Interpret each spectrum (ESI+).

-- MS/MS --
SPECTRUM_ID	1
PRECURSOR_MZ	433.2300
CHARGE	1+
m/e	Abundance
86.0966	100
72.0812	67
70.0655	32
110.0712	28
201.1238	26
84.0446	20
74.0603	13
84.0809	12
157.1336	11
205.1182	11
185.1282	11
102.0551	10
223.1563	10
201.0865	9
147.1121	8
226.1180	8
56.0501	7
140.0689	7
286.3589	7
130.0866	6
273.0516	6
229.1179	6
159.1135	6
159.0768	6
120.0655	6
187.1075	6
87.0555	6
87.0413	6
Likely formula C18H32N4O8 ([M+H]+, ion C18H33N4O8+). (p = 0.93). It comes off at 0.8 min.
Peak assignments: 56.0501 C3H6N+; 70.0655 C4H8N+; 72.0812 C4H10N+; 74.0603 C3H8NO+; 84.0446 C4H6NO+; 84.0809 C5H10N+; 86.0966 C5H12N+; 87.0555 C3H7N2O+; 102.0551 C4H8NO2+; 110.0712 C5H8N3+; 120.0655 C4H10NO3+; 130.0866 C6H12NO2+; 147.1121 C6H15N2O2+; 157.1336 C8H17N2O+; 159.0768 C6H11N2O3+; 159.1135 C7H15N2O2+; 185.1282 C9H17N2O2+; 187.1075 C8H15N2O3+; 201.0865 C8H13N2O4+; 201.1238 C9H17N2O3+; 205.1182 C8H17N2O4+; 223.1563 C11H19N4O+; 226.1180 C10H16N3O3+; 229.1179 C10H17N2O4+

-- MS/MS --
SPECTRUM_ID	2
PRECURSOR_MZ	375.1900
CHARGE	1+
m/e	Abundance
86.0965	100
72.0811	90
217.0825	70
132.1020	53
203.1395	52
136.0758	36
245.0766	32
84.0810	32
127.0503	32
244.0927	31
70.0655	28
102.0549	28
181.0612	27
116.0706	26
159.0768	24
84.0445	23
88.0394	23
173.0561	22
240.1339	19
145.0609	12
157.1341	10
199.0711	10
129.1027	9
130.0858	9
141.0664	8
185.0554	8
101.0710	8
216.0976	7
Likely formula C15H26N4O7 ([M+H]+, ion C15H27N4O7+). (p = 0.97). It comes off at 1.1 min.
Peak assignments: 70.0655 C4H8N+; 72.0811 C4H10N+; 84.0445 C4H6NO+; 84.0810 C5H10N+; 86.0965 C5H12N+; 88.0394 C3H6NO2+; 101.0710 C4H9N2O+; 102.0549 C4H8NO2+; 116.0706 C5H10NO2+; 127.0503 C5H7N2O2+; 129.1027 C6H13N2O+; 130.0858 C6H12NO2+; 132.1020 C6H14NO2+; 136.0758 C8H10NO+; 141.0664 C6H9N2O2+; 145.0609 C5H9N2O3+; 157.1341 C8H17N2O+; 159.0768 C6H11N2O3+; 173.0561 C6H9N2O4+; 181.0612 C8H9N2O3+ loss of C7H18N2O4; 185.0554 C7H9N2O4+ loss of C8H18N2O3; 199.0711 C8H11N2O4+ loss of C7H16N2O3; 203.1395 C9H19N2O3+ loss of C6H8N2O4; 216.0976 C8H14N3O4+ loss of C7H13NO3; 217.0825 C8H13N2O5+ loss of C7H14N2O2; 240.1339 C11H18N3O3+ loss of C4H9NO4; 244.0927 C9H14N3O5+ loss of C6H13NO2; 245.0766 C9H13N2O6+ loss of C6H14N2O

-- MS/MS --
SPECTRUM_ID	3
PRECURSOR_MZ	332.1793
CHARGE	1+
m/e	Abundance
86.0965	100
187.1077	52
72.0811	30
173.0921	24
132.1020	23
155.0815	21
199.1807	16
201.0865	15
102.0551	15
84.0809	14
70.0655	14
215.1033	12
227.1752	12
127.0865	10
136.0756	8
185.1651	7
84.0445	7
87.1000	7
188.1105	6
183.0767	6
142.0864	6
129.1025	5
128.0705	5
Likely formula C14H25N3O6 ([M+H]+, ion C14H26N3O6+). (p = 0.98). It comes off at 1.0 min.
Possible structures for C14H25N3O6 [M+H]+ (probability): Asp-Val-Val, CC(C)C(NC(=O)C(NC(=O)C(N)CC(=O)O)C(C)C)C(=O)O 14%; none of these 86%
Peak assignments: 70.0655 C4H8N+; 72.0811 C4H10N+; 84.0445 C4H6NO+; 84.0809 C5H10N+; 86.0965 C5H12N+; 102.0551 C4H8NO2+; 127.0865 C6H11N2O+; 128.0705 C6H10NO2+; 129.1025 C6H13N2O+; 132.1020 C6H14NO2+; 136.0756 C8H10NO+ loss of C6H16N2O5; 142.0864 C7H12NO2+ loss of C7H14N2O4; 155.0815 C7H11N2O2+ loss of C7H15NO4; 173.0921 C7H13N2O3+ loss of C7H13NO3; 183.0767 C8H11N2O3+ loss of C6H15NO3; 185.1651 C10H21N2O+ loss of C4H5NO5; 187.1077 C8H15N2O3+ loss of C6H11NO3; 199.1807 C11H23N2O+ loss of C3H3NO5; 201.0865 C8H13N2O4+ loss of C6H13NO2; 215.1033 C9H15N2O4+ loss of C5H11NO2; 227.1752 C12H23N2O2+ loss of C2H3NO4

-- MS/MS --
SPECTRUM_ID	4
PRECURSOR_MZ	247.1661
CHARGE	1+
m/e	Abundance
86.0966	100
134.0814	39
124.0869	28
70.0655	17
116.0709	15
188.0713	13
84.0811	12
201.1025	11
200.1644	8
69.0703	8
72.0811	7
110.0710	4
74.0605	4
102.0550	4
Likely formula C11H22N2O4 ([M+H]+, ion C11H23N2O4+). (p = 0.96). It comes off at 0.9 min.
Peak assignments: 69.0703 C5H9+ loss of C6H14N2O4; 70.0655 C4H8N+ loss of C7H15NO4; 72.0811 C4H10N+ loss of C7H13NO4; 74.0605 C3H8NO+ loss of C8H15NO3; 84.0811 C5H10N+ loss of C6H13NO4; 86.0966 C5H12N+ loss of C6H11NO4; 102.0550 C4H8NO2+ loss of C7H15NO2; 116.0709 C5H10NO2+ loss of C6H13NO2; 134.0814 C5H12NO3+ loss of C6H11NO

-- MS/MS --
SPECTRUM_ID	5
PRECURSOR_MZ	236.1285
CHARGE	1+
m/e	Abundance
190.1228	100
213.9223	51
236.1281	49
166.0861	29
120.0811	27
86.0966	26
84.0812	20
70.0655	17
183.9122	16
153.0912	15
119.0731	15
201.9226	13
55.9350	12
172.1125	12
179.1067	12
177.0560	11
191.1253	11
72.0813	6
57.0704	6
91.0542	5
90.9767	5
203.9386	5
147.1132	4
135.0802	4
Likely formula C13H17NO3 ([M+H]+, ion C13H18NO3+). Likely class: Carboxylic acids and derivatives. (p = 0.95). It comes off at 1.1 min.
Possible structures for C13H17NO3 [M+H]+ (probability): 2-(2-methylpropanoylamino)-3-phenylpropanoic acid, CC(C)C(=O)NC(Cc1ccccc1)C(=O)O 8%; CC(=O)C(C)NC(Cc1ccccc1)C(=O)O (in silico) 6%; Phe-C4:0, CCCC(=O)NC(Cc1ccccc1)C(=O)O 5%; none of these 81%
Peak assignments: 57.0704 C4H9+ loss of C9H9NO3; 70.0655 C4H8N+ loss of C9H10O3; 72.0813 C4H10N+ loss of C9H8O3; 84.0812 C5H10N+ loss of C8H8O3; 86.0966 C5H12N+ loss of C8H6O3; 91.0542 C7H7+ loss of C6H11NO3; 119.0731 C8H9N+•; 120.0811 C8H10N+ loss of C5H8O3; 135.0802 C9H11O+ loss of C4H7NO2; 153.0912 C9H13O2+ loss of C4H5NO; 166.0861 C9H12NO2+ loss of C4H6O; 172.1125 C12H14N+ loss of CH2O2 + H2O; 177.0560 C10H9O3+ loss of C3H9N; 179.1067 C11H15O2+ loss of C2H3NO; 190.1228 C12H16NO+ loss of CH2O2; 236.1281 C13H18NO3+ (precursor)

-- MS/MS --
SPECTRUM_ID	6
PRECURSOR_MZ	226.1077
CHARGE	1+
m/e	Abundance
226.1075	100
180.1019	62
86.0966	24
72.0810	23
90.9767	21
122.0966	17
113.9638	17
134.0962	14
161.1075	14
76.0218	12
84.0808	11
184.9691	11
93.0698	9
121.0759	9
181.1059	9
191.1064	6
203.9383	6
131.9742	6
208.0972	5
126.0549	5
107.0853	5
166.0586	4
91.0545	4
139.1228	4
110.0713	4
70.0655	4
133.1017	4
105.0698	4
Likely formula C11H15NO4 ([M+H]+, ion C11H16NO4+). (p = 0.91). It comes off at 1.3 min.
Peak assignments: 70.0655 C4H8N+ loss of C7H8O4; 72.0810 C4H10N+ loss of C7H6O4; 84.0808 C5H10N+ loss of C6H6O4; 86.0966 C5H12N+ loss of C6H4O4; 91.0545 C7H7+ loss of C4H9NO4; 93.0698 C7H9+ loss of C4H7NO4; 105.0698 C8H9+ loss of C3H7NO4; 107.0853 C8H11+ loss of C3H5NO4; 122.0966 C8H12N+ loss of C3H4O4; 126.0549 C6H8NO2+ loss of C5H8O2; 133.1017 C10H13+ loss of CH3NO4; 134.0962 C9H12N+ loss of C2H4O4; 180.1019 C10H14NO2+ loss of CH2O2; 208.0972 C11H14NO3+ loss of H2O; 226.1075 C11H16NO4+ (precursor)

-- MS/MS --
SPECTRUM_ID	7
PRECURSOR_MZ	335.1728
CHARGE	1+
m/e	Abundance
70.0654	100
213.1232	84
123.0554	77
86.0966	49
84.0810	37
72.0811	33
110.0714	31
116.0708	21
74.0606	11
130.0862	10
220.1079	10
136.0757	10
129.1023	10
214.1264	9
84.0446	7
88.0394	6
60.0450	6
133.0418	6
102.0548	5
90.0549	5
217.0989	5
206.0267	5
Likely formula C16H22N4O4 ([M+H]+, ion C16H23N4O4+). (p = 0.91). It comes off at 0.8 min.
Possible structures for C16H22N4O4 [M+H]+ (probability): O=C(O)C1CCCN1C(=O)C1CCCN1C(=O)CCc1cnc[nH]1 (in silico) 22%; none of these 78%
Peak assignments: 60.0450 C2H6NO+; 70.0654 C4H8N+; 72.0811 C4H10N+; 74.0606 C3H8NO+; 84.0446 C4H6NO+; 84.0810 C5H10N+; 86.0966 C5H12N+; 88.0394 C3H6NO2+; 90.0549 C3H8NO2+; 102.0548 C4H8NO2+; 110.0714 C5H8N3+; 116.0708 C5H10NO2+; 123.0554 C6H7N2O+; 129.1023 C6H13N2O+; 130.0862 C6H12NO2+; 136.0757 C8H10NO+ loss of C8H13N3O3; 213.1232 C10H17N2O3+ loss of C6H6N2O; 217.0989 C12H13N2O2+ loss of C4H10N2O2; 220.1079 C11H14N3O2+ loss of C5H9NO2

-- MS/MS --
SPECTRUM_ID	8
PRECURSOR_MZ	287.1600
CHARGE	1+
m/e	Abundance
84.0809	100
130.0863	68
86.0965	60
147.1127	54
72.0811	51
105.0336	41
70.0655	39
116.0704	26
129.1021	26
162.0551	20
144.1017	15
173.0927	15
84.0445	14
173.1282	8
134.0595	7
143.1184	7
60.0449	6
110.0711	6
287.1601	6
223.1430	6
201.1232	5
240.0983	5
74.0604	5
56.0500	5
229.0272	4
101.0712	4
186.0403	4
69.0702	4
Likely formula C13H22N2O5 ([M+H]+, ion C13H23N2O5+). Likely class: Carboxylic acids and derivatives. (p = 0.73). It comes off at 0.8 min.
Peak assignments: 56.0500 C3H6N+; 60.0449 C2H6NO+; 69.0702 C5H9+; 70.0655 C4H8N+; 72.0811 C4H10N+; 74.0604 C3H8NO+; 84.0445 C4H6NO+; 84.0809 C5H10N+; 86.0965 C5H12N+; 101.0712 C4H9N2O+ loss of C9H14O4; 105.0336 C7H5O+ loss of C6H18N2O4; 116.0704 C5H10NO2+ loss of C8H13NO3; 129.1021 C6H13N2O+ loss of C7H10O4; 130.0863 C6H12NO2+ loss of C7H11NO3; 134.0595 C8H8NO+ loss of C5H15NO4; 143.1184 C7H15N2O+ loss of C6H8O4; 144.1017 C7H14NO2+ loss of C6H9NO3; 147.1127 C6H15N2O2+ loss of C7H8O3; 173.0927 C7H13N2O3+ loss of C6H10O2; 173.1282 C8H17N2O2+ loss of C5H6O3; 186.0403 C7H8NO5+ loss of C6H15N; 201.1232 C9H17N2O3+ loss of C4H6O2; 223.1430 C12H19N2O2+ loss of CH2O2 + H2O; 287.1601 C13H23N2O5+ (precursor)

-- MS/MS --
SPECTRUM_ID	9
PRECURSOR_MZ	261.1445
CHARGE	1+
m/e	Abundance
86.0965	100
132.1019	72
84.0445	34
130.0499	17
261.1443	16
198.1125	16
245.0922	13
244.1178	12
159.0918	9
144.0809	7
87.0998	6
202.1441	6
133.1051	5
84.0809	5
[M+H]+ of gamma-Glutamylleucine (C11H20N2O5); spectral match. CC(C)CC(N=C(O)CCC(N)C(=O)O)C(=O)O Isomers are not excluded. It comes off at 1.1 min.
Peak assignments: 84.0445 C4H6NO+ loss of C7H15NO4; 86.0965 C5H12N+ loss of C6H9NO5; 130.0499 C5H8NO3+ loss of C6H13NO2; 132.1019 C6H14NO2+ loss of C5H7NO3; 198.1125 C10H16NO3+ loss of CH5NO2; 244.1178 C11H18NO5+ loss of NH3; 261.1443 C11H21N2O5+ (precursor)

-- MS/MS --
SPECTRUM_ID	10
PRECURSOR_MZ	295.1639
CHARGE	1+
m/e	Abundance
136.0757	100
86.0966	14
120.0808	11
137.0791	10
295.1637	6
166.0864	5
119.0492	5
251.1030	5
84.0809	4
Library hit: H-Tyr-Leu-OH; C15H22N2O4; [M+H]+; CC(C)CC(NC(=O)C(N)Cc1ccc(O)cc1)C(=O)O. Isomers are not excluded. It comes off at 1.4 min.
Peak assignments: 84.0809 C5H10N+; 86.0966 C5H12N+; 119.0492 C8H7O+ loss of C7H16N2O3; 120.0808 C8H10N+ loss of C7H13NO4; 136.0757 C8H10NO+ loss of C7H13NO3; 166.0864 C9H12NO2+ loss of C6H11NO2; 295.1637 C15H23N2O4+ (precursor)

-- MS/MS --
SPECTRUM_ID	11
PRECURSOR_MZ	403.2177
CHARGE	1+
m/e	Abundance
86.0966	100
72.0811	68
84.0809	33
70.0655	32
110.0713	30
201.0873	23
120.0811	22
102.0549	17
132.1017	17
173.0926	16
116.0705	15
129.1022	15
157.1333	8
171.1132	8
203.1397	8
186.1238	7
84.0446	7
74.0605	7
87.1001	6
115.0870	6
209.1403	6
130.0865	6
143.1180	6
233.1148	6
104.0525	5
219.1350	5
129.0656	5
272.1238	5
Likely formula C17H30N4O7 ([M+H]+, ion C17H31N4O7+). (p = 0.91). It comes off at 1.4 min.
Peak assignments: 70.0655 C4H8N+; 72.0811 C4H10N+; 74.0605 C3H8NO+; 84.0446 C4H6NO+; 84.0809 C5H10N+; 86.0966 C5H12N+; 102.0549 C4H8NO2+; 110.0713 C5H8N3+; 115.0870 C5H11N2O+; 116.0705 C5H10NO2+; 120.0811 C8H10N+; 129.0656 C5H9N2O2+; 129.1022 C6H13N2O+; 130.0865 C6H12NO2+; 132.1017 C6H14NO2+; 143.1180 C7H15N2O+; 157.1333 C8H17N2O+; 171.1132 C8H15N2O2+; 173.0926 C7H13N2O3+; 186.1238 C8H16N3O2+; 201.0873 C8H13N2O4+; 203.1397 C9H19N2O3+; 209.1403 C10H17N4O+ loss of C7H14O6; 219.1350 C9H19N2O4+ loss of C8H12N2O3; 233.1148 C9H17N2O5+ loss of C8H14N2O2; 272.1238 C11H18N3O5+ loss of C6H13NO2

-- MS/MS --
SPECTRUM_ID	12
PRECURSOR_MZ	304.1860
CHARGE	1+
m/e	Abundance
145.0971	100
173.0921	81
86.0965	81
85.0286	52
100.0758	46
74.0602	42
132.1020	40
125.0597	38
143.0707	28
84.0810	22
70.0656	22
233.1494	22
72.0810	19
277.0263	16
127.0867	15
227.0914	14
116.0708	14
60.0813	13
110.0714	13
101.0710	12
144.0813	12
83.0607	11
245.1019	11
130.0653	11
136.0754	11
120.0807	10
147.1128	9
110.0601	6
Likely formula C13H25N3O5 ([M+H]+, ion C13H26N3O5+). (p = 0.94). It comes off at 1.0 min.
Possible structures for C13H25N3O5 [M+H]+ (probability): Ala-Thr-Leu, CC(C)CC(NC(=O)C(NC(=O)C(C)N)C(C)O)C(=O)O 8%; Ala-Thr-Ile, CCC(C)C(NC(=O)C(NC(=O)C(C)N)C(C)O)C(=O)O 5%; none of these 87%
Peak assignments: 60.0813 C3H10N+; 70.0656 C4H8N+; 72.0810 C4H10N+; 74.0602 C3H8NO+; 83.0607 C4H7N2+; 84.0810 C5H10N+; 85.0286 C4H5O2+; 86.0965 C5H12N+; 100.0758 C5H10NO+; 101.0710 C4H9N2O+; 110.0601 C6H8NO+ loss of C7H18N2O4; 110.0714 C5H8N3+ loss of C8H18O5; 116.0708 C5H10NO2+ loss of C8H16N2O3; 120.0807 C8H10N+ loss of C5H16N2O5; 125.0597 C7H9O2+ loss of C6H17N3O3; 127.0867 C6H11N2O+ loss of C7H15NO4; 130.0653 C9H8N+ loss of C4H18N2O5; 132.1020 C6H14NO2+ loss of C7H12N2O3; 136.0754 C8H10NO+ loss of C5H16N2O4; 143.0707 C7H11O3+ loss of C6H15N3O2; 144.0813 C10H10N+ loss of C3H16N2O5; 145.0971 C6H13N2O2+ loss of C7H13NO3; 147.1128 C6H15N2O2+ loss of C7H11NO3; 173.0921 C7H13N2O3+ loss of C6H13NO2; 233.1494 C10H21N2O4+ loss of C3H5NO

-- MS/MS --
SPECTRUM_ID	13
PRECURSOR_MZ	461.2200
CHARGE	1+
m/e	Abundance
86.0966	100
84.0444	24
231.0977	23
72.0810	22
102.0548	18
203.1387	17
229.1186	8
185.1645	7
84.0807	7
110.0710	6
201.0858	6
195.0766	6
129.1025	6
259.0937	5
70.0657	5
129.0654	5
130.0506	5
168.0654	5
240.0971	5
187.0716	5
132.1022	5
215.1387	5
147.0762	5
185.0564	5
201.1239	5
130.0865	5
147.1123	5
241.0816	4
Likely formula C19H32N4O9 ([M+H]+, ion C19H33N4O9+). (p = 0.91). It comes off at 1.0 min.
Peak assignments: 70.0657 C4H8N+; 72.0810 C4H10N+; 84.0444 C4H6NO+; 84.0807 C5H10N+; 86.0966 C5H12N+; 102.0548 C4H8NO2+; 110.0710 C5H8N3+; 129.0654 C5H9N2O2+; 129.1025 C6H13N2O+; 130.0506 C5H8NO3+; 130.0865 C6H12NO2+; 132.1022 C6H14NO2+; 147.0762 C5H11N2O3+; 147.1123 C6H15N2O2+; 168.0654 C8H10NO3+; 185.0564 C7H9N2O4+; 185.1645 C10H21N2O+; 187.0716 C7H11N2O4+; 195.0766 C9H11N2O3+; 201.0858 C8H13N2O4+; 201.1239 C9H17N2O3+; 203.1387 C9H19N2O3+; 215.1387 C10H19N2O3+; 229.1186 C10H17N2O4+; 231.0977 C9H15N2O5+; 240.0971 C10H14N3O4+; 241.0816 C10H13N2O5+; 259.0937 C10H15N2O6+

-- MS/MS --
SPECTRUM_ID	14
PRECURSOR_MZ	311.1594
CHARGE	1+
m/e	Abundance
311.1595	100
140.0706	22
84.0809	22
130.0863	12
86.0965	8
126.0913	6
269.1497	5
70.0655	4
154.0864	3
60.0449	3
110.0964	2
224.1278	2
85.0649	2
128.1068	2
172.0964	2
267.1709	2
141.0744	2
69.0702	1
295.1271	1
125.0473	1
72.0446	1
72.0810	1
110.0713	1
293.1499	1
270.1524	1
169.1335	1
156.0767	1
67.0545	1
Likely formula C15H22N2O5 ([M+H]+, ion C15H23N2O5+). (p = 0.97). It comes off at 1.0 min.
Possible structures for C15H22N2O5 [M+H]+ (probability): COc1cn(CCCCC(NC(C)=O)C(=O)O)c(C)cc1=O (in silico) 7%; CCc1c(O)c(=O)ccn1CCCCC(NC(C)=O)C(=O)O (in silico) 3%; none of these 90%
Peak assignments: 60.0449 C2H6NO+; 67.0545 C5H7+; 69.0702 C5H9+; 70.0655 C4H8N+; 72.0446 C3H6NO+; 72.0810 C4H10N+; 84.0809 C5H10N+; 85.0649 C5H9O+; 86.0965 C5H12N+; 110.0964 C7H12N+; 126.0913 C7H12NO+ loss of C8H11NO4; 128.1068 C7H14NO+ loss of C8H9NO4; 130.0863 C6H12NO2+ loss of C9H11NO3; 140.0706 C7H10NO2+ loss of C8H13NO3; 154.0864 C8H12NO2+ loss of C7H11NO3; 169.1335 C9H17N2O+ loss of C6H6O4; 172.0964 C8H14NO3+ loss of C7H9NO2; 224.1278 C12H18NO3+ loss of C3H5NO2; 267.1709 C14H23N2O3+ loss of CO2; 269.1497 C13H21N2O4+ loss of C2H2O; 293.1499 C15H21N2O4+ loss of H2O; 295.1271 C14H19N2O5+ loss of CH4; 311.1595 C15H23N2O5+ (precursor)

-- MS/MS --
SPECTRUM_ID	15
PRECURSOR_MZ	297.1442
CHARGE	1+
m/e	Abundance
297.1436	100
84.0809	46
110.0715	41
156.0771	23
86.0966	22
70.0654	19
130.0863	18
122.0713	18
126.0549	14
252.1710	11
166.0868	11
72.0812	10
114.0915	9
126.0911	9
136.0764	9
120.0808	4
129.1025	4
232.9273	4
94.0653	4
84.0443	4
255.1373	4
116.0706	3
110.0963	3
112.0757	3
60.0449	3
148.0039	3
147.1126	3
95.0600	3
Composition C14H21N2O5+; not identified further. (p = 0.95). It comes off at 0.9 min.
Peak assignments: 60.0449 C2H6NO+; 70.0654 C4H8N+; 72.0812 C4H10N+; 84.0443 C4H6NO+; 84.0809 C5H10N+; 86.0966 C5H12N+; 94.0653 C6H8N+; 95.0600 C5H7N2+; 110.0963 C7H12N+ loss of C7H9NO5; 114.0915 C6H12NO+ loss of C8H9NO4; 116.0706 C5H10NO2+ loss of C9H11NO3; 120.0808 C8H10N+ loss of C6H11NO5; 126.0549 C6H8NO2+ loss of C8H13NO3; 126.0911 C7H12NO+ loss of C7H9NO4; 129.1025 C6H13N2O+ loss of C8H8O4; 130.0863 C6H12NO2+ loss of C8H9NO3; 136.0764 C8H10NO+ loss of C6H11NO4; 147.1126 C6H15N2O2+ loss of C8H6O3; 166.0868 C9H12NO2+ loss of C5H9NO3; 297.1436 C14H21N2O5+ (precursor)

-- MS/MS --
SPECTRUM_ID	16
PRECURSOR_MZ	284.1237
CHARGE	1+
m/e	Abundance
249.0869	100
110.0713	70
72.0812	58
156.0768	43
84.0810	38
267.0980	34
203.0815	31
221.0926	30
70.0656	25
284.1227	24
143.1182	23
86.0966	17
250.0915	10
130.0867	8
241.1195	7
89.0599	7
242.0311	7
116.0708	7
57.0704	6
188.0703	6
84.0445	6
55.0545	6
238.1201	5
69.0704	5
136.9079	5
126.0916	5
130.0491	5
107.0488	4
Likely formula C12H17N3O5 ([M+H]+, ion C12H18N3O5+). (p = 0.83). It comes off at 0.8 min.
Possible structures for C12H17N3O5 [M+H]+ (probability): O=C(O)CCCCC(=O)NC(Cc1cnc[nH]1)C(=O)O (in silico) 14%; CC(CCC(=O)NC(Cc1cnc[nH]1)C(=O)O)C(=O)O 7%; CC(CC(=O)O)CC(=O)NC(Cc1cnc[nH]1)C(=O)O 6%; none of these 73%
Peak assignments: 55.0545 C4H7+; 57.0704 C4H9+; 69.0704 C5H9+; 70.0656 C4H8N+; 72.0812 C4H10N+; 84.0445 C4H6NO+; 84.0810 C5H10N+; 86.0966 C5H12N+ loss of C7H6N2O5; 89.0599 C4H9O2+ loss of C8H9N3O3; 107.0488 C7H7O+ loss of C5H11N3O4; 110.0713 C5H8N3+ loss of C7H10O5; 116.0708 C5H10NO2+ loss of C7H8N2O3; 126.0916 C7H12NO+ loss of C5H6N2O4; 130.0491 C5H8NO3+ loss of C7H10N2O2; 130.0867 C6H12NO2+ loss of C6H6N2O3; 143.1182 C7H15N2O+ loss of C5H3NO4; 156.0768 C6H10N3O2+ loss of C6H8O3; 188.0703 C11H10NO2+ loss of CH8N2O3; 203.0815 C11H11N2O2+ loss of CH7NO3; 221.0926 C11H13N2O3+ loss of CH5NO2; 238.1201 C11H16N3O3+ loss of CH2O2; 241.1195 C11H17N2O4+ loss of HNCO; 249.0869 C12H13N2O4+ loss of H2O + NH3; 267.0980 C12H15N2O5+ loss of NH3; 284.1227 C12H18N3O5+ (precursor)

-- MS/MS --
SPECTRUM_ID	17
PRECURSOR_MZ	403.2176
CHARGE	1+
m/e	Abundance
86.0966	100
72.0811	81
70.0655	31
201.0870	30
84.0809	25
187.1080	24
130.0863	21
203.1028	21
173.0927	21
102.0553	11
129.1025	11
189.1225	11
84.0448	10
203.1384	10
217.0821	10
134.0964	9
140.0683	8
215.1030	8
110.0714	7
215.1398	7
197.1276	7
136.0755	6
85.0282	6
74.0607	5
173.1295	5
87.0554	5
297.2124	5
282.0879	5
Likely formula C17H30N4O7 ([M+H]+, ion C17H31N4O7+). (p = 0.93). It comes off at 0.9 min.
Peak assignments: 70.0655 C4H8N+; 72.0811 C4H10N+; 74.0607 C3H8NO+; 84.0448 C4H6NO+; 84.0809 C5H10N+; 85.0282 C4H5O2+; 86.0966 C5H12N+; 87.0554 C3H7N2O+; 102.0553 C4H8NO2+; 110.0714 C5H8N3+; 129.1025 C6H13N2O+; 130.0863 C6H12NO2+; 134.0964 C9H12N+; 136.0755 C8H10NO+; 173.0927 C7H13N2O3+; 173.1295 C8H17N2O2+; 187.1080 C8H15N2O3+; 189.1225 C8H17N2O3+; 197.1276 C10H17N2O2+; 201.0870 C8H13N2O4+; 203.1028 C8H15N2O4+; 203.1384 C9H19N2O3+; 215.1030 C9H15N2O4+ loss of C8H16N2O3; 215.1398 C10H19N2O3+ loss of C7H12N2O4; 217.0821 C8H13N2O5+ loss of C9H18N2O2

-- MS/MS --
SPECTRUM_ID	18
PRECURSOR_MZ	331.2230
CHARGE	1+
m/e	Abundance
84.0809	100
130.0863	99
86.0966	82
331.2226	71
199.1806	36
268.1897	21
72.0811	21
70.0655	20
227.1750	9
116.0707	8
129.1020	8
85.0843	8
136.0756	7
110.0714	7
Likely formula C16H30N2O5 ([M+H]+, ion C16H31N2O5+). (p = 0.92). It comes off at 1.3 min.
Possible structures for C16H30N2O5 [M+H]+ (probability): NC(CCCCNC(=O)CCCCCCCCC(=O)O)C(=O)O (in silico) 12%; NCCCCC(NC(=O)CCCCCCCCC(=O)O)C(=O)O (in silico) 7%; none of these 81%
Peak assignments: 70.0655 C4H8N+; 72.0811 C4H10N+; 84.0809 C5H10N+; 86.0966 C5H12N+; 116.0707 C5H10NO2+; 129.1020 C6H13N2O+; 130.0863 C6H12NO2+; 136.0756 C8H10NO+ loss of C8H21NO4; 199.1806 C11H23N2O+ loss of C5H8O4; 227.1750 C12H23N2O2+ loss of C4H8O3; 268.1897 C15H26NO3+ loss of CH5NO2; 331.2226 C16H31N2O5+ (precursor)

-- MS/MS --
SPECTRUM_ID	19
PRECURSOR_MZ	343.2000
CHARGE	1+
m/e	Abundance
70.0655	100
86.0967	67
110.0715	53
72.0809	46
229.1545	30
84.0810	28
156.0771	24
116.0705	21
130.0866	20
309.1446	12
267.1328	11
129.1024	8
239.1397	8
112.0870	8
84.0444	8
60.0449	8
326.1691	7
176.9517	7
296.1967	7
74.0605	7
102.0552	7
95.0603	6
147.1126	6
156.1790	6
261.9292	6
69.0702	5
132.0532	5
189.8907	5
Likely formula C15H26N4O5 ([M+H]+, ion C15H27N4O5+). (p = 0.93). It comes off at 1.1 min.
Peak assignments: 60.0449 C2H6NO+; 69.0702 C5H9+; 70.0655 C4H8N+; 72.0809 C4H10N+; 74.0605 C3H8NO+; 84.0444 C4H6NO+; 84.0810 C5H10N+; 86.0967 C5H12N+; 95.0603 C5H7N2+; 102.0552 C4H8NO2+; 110.0715 C5H8N3+; 112.0870 C5H10N3+; 116.0705 C5H10NO2+; 129.1024 C6H13N2O+; 130.0866 C6H12NO2+; 147.1126 C6H15N2O2+ loss of C9H12N2O3; 156.0771 C6H10N3O2+ loss of C9H17NO3; 229.1545 C11H21N2O3+ loss of C4H6N2O2; 239.1397 C12H19N2O3+ loss of C3H8N2O2; 267.1328 C13H19N2O4+ loss of C2H8N2O; 326.1691 C15H24N3O5+ loss of NH3

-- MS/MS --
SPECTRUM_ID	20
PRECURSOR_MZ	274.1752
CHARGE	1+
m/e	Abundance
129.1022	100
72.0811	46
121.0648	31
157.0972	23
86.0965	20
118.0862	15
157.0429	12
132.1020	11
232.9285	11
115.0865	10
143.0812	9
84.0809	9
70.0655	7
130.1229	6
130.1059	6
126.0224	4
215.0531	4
Likely formula C12H23N3O4 ([M+H]+, ion C12H24N3O4+). (p = 0.97). It comes off at 0.9 min.
Possible structures for C12H23N3O4 [M+H]+ (probability): Gly-Val-Val, CC(C)C(NC(=O)C(NC(=O)CN)C(C)C)C(=O)O 24%; none of these 76%
Peak assignments: 70.0655 C4H8N+; 72.0811 C4H10N+; 84.0809 C5H10N+ loss of C7H14N2O4; 86.0965 C5H12N+ loss of C7H12N2O4; 115.0865 C5H11N2O+ loss of C7H13NO3; 118.0862 C5H12NO2+ loss of C7H12N2O2; 121.0648 C8H9O+ loss of C4H15N3O3; 129.1022 C6H13N2O+ loss of C6H11NO3; 130.1229 C7H16NO+ loss of C5H8N2O3; 132.1020 C6H14NO2+ loss of C6H10N2O2; 143.0812 C6H11N2O2+ loss of C6H13NO2; 157.0972 C7H13N2O2+ loss of C5H11NO2

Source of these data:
Species: Mus musculus
Instrument: Q Exactive
Preparation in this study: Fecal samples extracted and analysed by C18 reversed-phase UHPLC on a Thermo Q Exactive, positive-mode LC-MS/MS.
Run details: method: C18 RP UHPLC, Q Exactive, positive mode; time: day 2 of sleep disruption; latitude and longitude as deposited: 42.06 N, 87.67 W; medium: regular chow diet; strain: C57BL/6N; material: feces; treatment: control (no sleep disruption)
Title: ONR MouseStudy
Keywords: Sleep Disruption
Accession: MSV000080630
